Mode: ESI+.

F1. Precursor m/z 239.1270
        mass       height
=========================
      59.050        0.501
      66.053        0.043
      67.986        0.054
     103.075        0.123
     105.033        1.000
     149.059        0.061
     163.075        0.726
Likely formula C13H18O4 ([M+H]+, ion C13H19O4+). Eluted at 10.7 min.
Possible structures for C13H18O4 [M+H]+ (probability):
  2-[2-(2-methoxyethoxy)ethoxy]-1-phenylethanone, COCCOCCOCC(=O)c1ccccc1, p=14%
  1-(2-hydroxypropoxy)propan-2-yl benzoate, CC(O)COCC(C)OC(=O)c1ccccc1, p=9%
  something else, p=77%

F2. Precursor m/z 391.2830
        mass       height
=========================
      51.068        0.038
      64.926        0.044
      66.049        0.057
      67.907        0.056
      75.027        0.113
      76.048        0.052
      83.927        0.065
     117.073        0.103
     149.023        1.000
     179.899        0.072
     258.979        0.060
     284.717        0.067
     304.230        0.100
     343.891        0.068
Ion formula C24H39O4+; adduct and structure open. Eluted at 10.7 min.

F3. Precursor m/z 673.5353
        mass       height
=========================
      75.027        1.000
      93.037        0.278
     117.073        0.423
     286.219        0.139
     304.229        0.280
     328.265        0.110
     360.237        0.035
Not annotated. Eluted at 10.2 min.

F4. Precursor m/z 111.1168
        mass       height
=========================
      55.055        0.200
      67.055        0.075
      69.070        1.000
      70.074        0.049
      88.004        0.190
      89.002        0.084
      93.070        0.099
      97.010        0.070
Ion formula C8H15+; adduct and structure open. May be an in-source fragment. Eluted at 10.4 min.

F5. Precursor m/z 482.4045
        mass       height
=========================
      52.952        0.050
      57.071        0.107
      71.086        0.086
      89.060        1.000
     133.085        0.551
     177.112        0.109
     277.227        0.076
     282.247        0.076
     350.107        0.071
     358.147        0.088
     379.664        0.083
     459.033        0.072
Likely formula C25H52O7 ([M+NH4]+, ion C25H56NO7+). Eluted at 10.4 min.
Possible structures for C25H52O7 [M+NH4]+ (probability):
  CCCCCCCCCCCCCOCCOCCOCCOCCOCCOCCO, p=51%
  CC(C)CCCCCCCCCCOCCOCCOCCOCCOCCOCCO, p=4%
  something else, p=45%

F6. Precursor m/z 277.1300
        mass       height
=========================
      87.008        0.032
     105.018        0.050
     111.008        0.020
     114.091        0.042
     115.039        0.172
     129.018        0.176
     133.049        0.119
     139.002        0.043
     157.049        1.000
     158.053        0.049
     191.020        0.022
[M+H]+, C12H20O7, CCOC(=O)CC(O)(CC(=O)OCC)C(=O)OCC, Triethyl citrate [level 2]. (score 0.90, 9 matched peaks). Eluted at 9.7 min.

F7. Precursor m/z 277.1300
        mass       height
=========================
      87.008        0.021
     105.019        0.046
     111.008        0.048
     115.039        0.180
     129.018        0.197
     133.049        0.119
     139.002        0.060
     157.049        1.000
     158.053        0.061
C12H20O7, seen as [M+H]+. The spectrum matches Triethyl citrate, CCOC(=O)CC(O)(CC(=O)OCC)C(=O)OCC (MSI level 2). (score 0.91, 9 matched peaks). Eluted at 10.7 min.

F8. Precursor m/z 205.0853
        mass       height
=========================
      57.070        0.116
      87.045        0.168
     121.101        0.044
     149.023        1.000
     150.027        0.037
Ion formula C12H13O3+; adduct and structure open. Eluted at 10.3 min.

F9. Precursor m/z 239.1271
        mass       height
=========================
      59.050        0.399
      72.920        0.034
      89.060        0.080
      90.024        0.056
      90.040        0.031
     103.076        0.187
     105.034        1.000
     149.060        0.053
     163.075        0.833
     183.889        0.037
Likely formula C13H18O4 ([M+H]+, ion C13H19O4+). Eluted at 10.5 min.
Possible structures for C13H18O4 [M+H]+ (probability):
  2-[2-(2-methoxyethoxy)ethoxy]-1-phenylethanone, COCCOCCOCC(=O)c1ccccc1, p=14%
  1-(2-hydroxypropoxy)propan-2-yl benzoate, CC(O)COCC(C)OC(=O)c1ccccc1, p=9%
  something else, p=77%

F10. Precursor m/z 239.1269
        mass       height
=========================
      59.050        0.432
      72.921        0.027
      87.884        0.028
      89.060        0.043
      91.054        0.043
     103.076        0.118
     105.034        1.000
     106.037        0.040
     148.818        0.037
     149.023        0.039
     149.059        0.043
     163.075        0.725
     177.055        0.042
Likely formula C13H18O4 ([M+H]+, ion C13H19O4+). Eluted at 9.8 min.
Possible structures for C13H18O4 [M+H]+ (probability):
  2-[2-(2-methoxyethoxy)ethoxy]-1-phenylethanone, COCCOCCOCC(=O)c1ccccc1, p=14%
  1-(2-hydroxypropoxy)propan-2-yl benzoate, CC(O)COCC(C)OC(=O)c1ccccc1, p=9%
  something else, p=77%

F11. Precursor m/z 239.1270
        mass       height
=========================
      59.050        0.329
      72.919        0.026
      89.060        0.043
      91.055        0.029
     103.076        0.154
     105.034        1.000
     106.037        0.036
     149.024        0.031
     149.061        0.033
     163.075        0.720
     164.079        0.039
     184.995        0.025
Likely formula C13H18O4 ([M+H]+, ion C13H19O4+). Eluted at 9.9 min.
Possible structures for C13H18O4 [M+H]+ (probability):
  2-[2-(2-methoxyethoxy)ethoxy]-1-phenylethanone, COCCOCCOCC(=O)c1ccccc1, p=14%
  1-(2-hydroxypropoxy)propan-2-yl benzoate, CC(O)COCC(C)OC(=O)c1ccccc1, p=9%
  something else, p=77%

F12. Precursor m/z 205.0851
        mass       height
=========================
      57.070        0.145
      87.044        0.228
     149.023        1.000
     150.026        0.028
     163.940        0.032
Ion formula C12H13O3+; adduct and structure open. Eluted at 9.8 min.

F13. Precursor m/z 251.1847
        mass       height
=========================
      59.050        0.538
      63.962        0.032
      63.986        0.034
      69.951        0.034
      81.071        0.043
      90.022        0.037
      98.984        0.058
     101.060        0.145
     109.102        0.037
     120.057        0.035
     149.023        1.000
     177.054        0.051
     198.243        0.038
No confident match or formula. Eluted at 9.6 min.

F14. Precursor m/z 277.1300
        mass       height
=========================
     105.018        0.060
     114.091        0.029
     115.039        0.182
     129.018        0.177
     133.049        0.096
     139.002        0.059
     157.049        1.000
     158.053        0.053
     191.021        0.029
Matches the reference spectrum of Triethyl citrate. Formula C12H20O7, ion [M+H]+, structure CCOC(=O)CC(O)(CC(=O)OCC)C(=O)OCC. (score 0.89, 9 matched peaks). Eluted at 10.1 min.

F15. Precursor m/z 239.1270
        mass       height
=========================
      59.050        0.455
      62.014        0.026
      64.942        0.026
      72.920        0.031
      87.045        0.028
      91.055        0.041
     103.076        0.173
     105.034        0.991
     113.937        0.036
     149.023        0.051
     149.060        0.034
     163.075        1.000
Likely formula C13H18O4 ([M+H]+, ion C13H19O4+). Eluted at 10.1 min.
Possible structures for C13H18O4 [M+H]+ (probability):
  2-[2-(2-methoxyethoxy)ethoxy]-1-phenylethanone, COCCOCCOCC(=O)c1ccccc1, p=14%
  1-(2-hydroxypropoxy)propan-2-yl benzoate, CC(O)COCC(C)OC(=O)c1ccccc1, p=9%
  something else, p=77%

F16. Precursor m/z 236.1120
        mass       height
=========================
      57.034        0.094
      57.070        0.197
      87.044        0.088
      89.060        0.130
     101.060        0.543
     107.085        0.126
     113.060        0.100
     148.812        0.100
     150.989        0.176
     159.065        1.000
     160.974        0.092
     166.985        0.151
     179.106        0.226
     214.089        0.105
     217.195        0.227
Likely formula C9H14O6 ([M+NH4]+, ion C9H18NO6+). Eluted at 9.8 min.
Possible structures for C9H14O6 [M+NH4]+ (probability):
  1,1-diacetyloxypropan-2-yl acetate, CC(=O)OC(C)C(OC(C)=O)OC(C)=O, p=11%
  triacetin, CC(=O)OCC(COC(C)=O)OC(C)=O, p=11%
  2-[1,3-bis(oxiran-2-yloxy)propan-2-yloxy]oxirane, C(OC1CO1)C(COC1CO1)OC1CO1, p=4%
  (3-acetyloxy-5-methyl-1,4-dioxan-2-yl) acetate, CC(=O)OC1OCC(C)OC1OC(C)=O, p=3%
  something else, p=71%

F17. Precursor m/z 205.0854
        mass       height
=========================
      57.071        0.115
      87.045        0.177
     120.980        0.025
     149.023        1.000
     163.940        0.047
Ion formula C12H13O3+; adduct and structure open. Eluted at 9.6 min.

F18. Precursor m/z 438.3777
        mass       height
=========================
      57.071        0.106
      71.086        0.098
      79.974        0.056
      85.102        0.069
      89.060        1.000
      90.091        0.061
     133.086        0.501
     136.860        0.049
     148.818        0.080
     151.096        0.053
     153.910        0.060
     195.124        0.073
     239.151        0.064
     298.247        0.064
Likely formula C23H48O6 ([M+NH4]+, ion C23H52NO6+). Likely class: Organooxygen compounds. Eluted at 10.5 min.
Possible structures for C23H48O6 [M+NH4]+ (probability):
  2-[2-[2-[2-(2-tridecoxyethoxy)ethoxy]ethoxy]ethoxy]ethanol, CCCCCCCCCCCCCOCCOCCOCCOCCOCCO, p=28%
  something else, p=72%

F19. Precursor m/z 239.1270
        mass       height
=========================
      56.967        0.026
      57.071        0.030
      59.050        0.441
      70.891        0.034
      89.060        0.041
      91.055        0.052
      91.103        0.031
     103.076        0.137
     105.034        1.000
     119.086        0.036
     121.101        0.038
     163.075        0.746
Likely formula C13H18O4 ([M+H]+, ion C13H19O4+). Eluted at 10.3 min.
Possible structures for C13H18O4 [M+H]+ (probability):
  2-[2-(2-methoxyethoxy)ethoxy]-1-phenylethanone, COCCOCCOCC(=O)c1ccccc1, p=14%
  1-(2-hydroxypropoxy)propan-2-yl benzoate, CC(O)COCC(C)OC(=O)c1ccccc1, p=9%
  something else, p=77%

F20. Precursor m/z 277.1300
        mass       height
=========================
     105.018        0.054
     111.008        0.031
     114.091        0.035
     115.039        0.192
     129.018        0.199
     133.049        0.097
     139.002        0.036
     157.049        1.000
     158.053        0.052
[M+H]+, C12H20O7, CCOC(=O)CC(O)(CC(=O)OCC)C(=O)OCC, Triethyl citrate [level 2]. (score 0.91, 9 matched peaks). Eluted at 10.5 min.

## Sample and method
Organisms in the study include: Bacteria, Fungi
MS platform: Q Exactive Plus
Material: building material coupon swab
Setting: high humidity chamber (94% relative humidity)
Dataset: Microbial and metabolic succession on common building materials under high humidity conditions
Tags: metabolomics, built environment
